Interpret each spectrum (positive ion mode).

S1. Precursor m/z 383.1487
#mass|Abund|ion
365.1385|118|C22H21O5+
347.1277|80|C22H19O4+
315.1007|51|C21H15O3+
247.0962|74|C14H15O4+
187.0754|216|C12H11O2+
175.0755|51|C11H11O2+
163.0754|100|C10H11O2+
161.0598|394|C10H9O2+
137.0598|999|C8H9O2+
131.0492|155|C9H7O+
Annotation?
Composition C22H23O6+; not identified further. Confidence 1.00. It comes off at 3.2 min.

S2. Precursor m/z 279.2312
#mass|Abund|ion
279.2322|235|precursor
137.1326|143|C10H17+
123.1168|292|C9H15+
121.1012|141|
109.1013|387|C8H13+
107.0856|127|C8H11+
95.0856|999|C7H11+
93.0699|132|C7H9+
81.0700|996|C6H9+
67.0546|706|C5H7+
Annotation?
Composition C18H31O2+; not identified further. Class: Fatty Acyls. Confidence 1.00. It comes off at 3.2 min.

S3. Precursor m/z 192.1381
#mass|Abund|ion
192.1382|925|precursor
147.1169|107|
135.1169|56|C10H15+
133.1013|62|
131.0855|40|
119.0492|999|C8H7O+
107.0856|50|C8H11+
105.0699|55|C8H9+
100.0757|54|C5H10NO+
93.0700|47|C7H9+
Best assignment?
Composition C12H18NO+; not identified further. Class: Benzene and substituted derivatives. Confidence 1.00. It comes off at 3.2 min.

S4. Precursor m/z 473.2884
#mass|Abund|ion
455.2813|371|C28H39O5+
437.2705|454|C28H37O4+
355.2267|481|C23H31O3+
300.1714|804|C19H24O3+•
283.1675|333|
282.1608|999|C19H22O2+•
200.1194|351|C14H16O+•
109.1013|556|C8H13+
107.0855|340|C8H11+
95.0856|362|C7H11+
Annotation?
Composition C28H41O6+; not identified further. Confidence 0.99. It comes off at 3.2 min.

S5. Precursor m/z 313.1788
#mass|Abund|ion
313.1791|999|precursor
267.1740|135|C19H23O+
252.1507|53|
211.1118|67|C15H15O+
197.0961|51|C14H13O+
185.0961|488|C13H13O+
160.0838|39|
159.0805|735|C11H11O+
157.1013|66|C12H13+
145.0648|54|C10H9O+
What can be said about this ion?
Composition C20H25O3+; not identified further. Class: Prenol lipids. Confidence 1.00. It comes off at 3.2 min.

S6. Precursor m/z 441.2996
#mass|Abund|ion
287.2003|201|C19H27O2+
269.1896|258|C19H25O+
251.1792|190|C19H23+
155.1066|815|C9H15O2+
155.0870|154|
137.0961|285|C9H13O+
109.1012|999|C8H13+
99.0804|729|C6H11O+
95.0855|170|C7H11+
81.0700|250|C6H9+
Best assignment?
Composition C28H41O4+; not identified further. Class: Steroids and steroid derivatives. Confidence 0.99. It comes off at 3.2 min.

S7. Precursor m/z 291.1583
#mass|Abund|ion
291.1594|999|precursor
273.1855|322|
273.1493|363|C17H21O3+
245.1545|743|C16H21O2+
227.1792|239|
189.0910|945|C12H13O2+
121.1012|236|
107.0855|235|C8H11+
95.0856|344|C7H11+
81.0701|283|C6H9+
What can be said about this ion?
Composition C17H23O4+; not identified further. Confidence 0.98. It comes off at 3.2 min.

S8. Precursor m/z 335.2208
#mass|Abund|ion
335.2204|580|precursor
317.2101|375|C20H29O3+
299.1635|342|
271.2050|401|C19H27O+
271.1691|314|C18H23O2+
115.0754|999|C6H11O2+
109.1012|307|C8H13+
101.0597|663|C5H9O2+
95.0856|312|C7H11+
83.0493|618|C5H7O+
Which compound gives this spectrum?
Composition C20H31O4+; not identified further. Confidence 1.00. It comes off at 3.2 min.

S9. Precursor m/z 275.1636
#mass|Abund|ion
275.1639|832|precursor
147.0804|354|C10H11O+
123.1168|289|C9H15+
109.1012|691|C8H13+
97.1012|457|C7H13+
95.0855|999|C7H11+
83.0856|647|C6H11+
81.0700|806|C6H9+
69.0702|535|C5H9+
67.0546|340|C5H7+
Identity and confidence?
Composition C17H23O3+; not identified further. Confidence 1.00. It comes off at 3.2 min.

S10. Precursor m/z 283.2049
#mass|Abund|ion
283.2051|999|precursor
250.1717|81|C19H22+•
195.1169|84|C15H15+
183.1171|96|C14H15+
171.1169|122|C13H15+
169.1012|75|C13H13+
157.1013|114|C12H13+
145.1013|533|
95.0856|102|C7H11+
81.0700|89|C6H9+
What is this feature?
Composition C20H27O+; not identified further. Confidence 1.00. It comes off at 3.2 min.

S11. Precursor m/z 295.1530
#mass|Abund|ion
179.0703|298|C10H11O3+
147.0441|999|C9H7O2+
141.0910|191|C8H13O2+
123.0804|140|C8H11O+
119.0492|83|C8H7O+
99.0805|117|C6H11O+
95.0856|81|C7H11+
81.0700|85|C6H9+
81.0337|103|C5H5O+
71.0858|120|C5H11+
What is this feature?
Composition C16H23O5+; not identified further. Confidence 0.98. It comes off at 3.2 min.

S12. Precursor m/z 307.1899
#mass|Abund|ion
307.1893|745|precursor
289.1795|664|C18H25O3+
261.1847|447|C17H25O2+
247.1692|736|C16H23O2+
243.1744|999|C17H23O+
121.1013|472|
109.1013|457|C8H13+
107.0855|492|C8H11+
95.0856|599|C7H11+
81.0701|544|C6H9+
What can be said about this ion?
Composition C18H27O4+; not identified further. Confidence 0.99. It comes off at 3.2 min.

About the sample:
Source given for the study: environmental samples
Instrument: Q Exactive
Preparation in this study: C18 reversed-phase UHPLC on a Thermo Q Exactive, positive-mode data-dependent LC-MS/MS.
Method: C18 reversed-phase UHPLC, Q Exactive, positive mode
Project: EMP 500 Metabolomics
Keywords: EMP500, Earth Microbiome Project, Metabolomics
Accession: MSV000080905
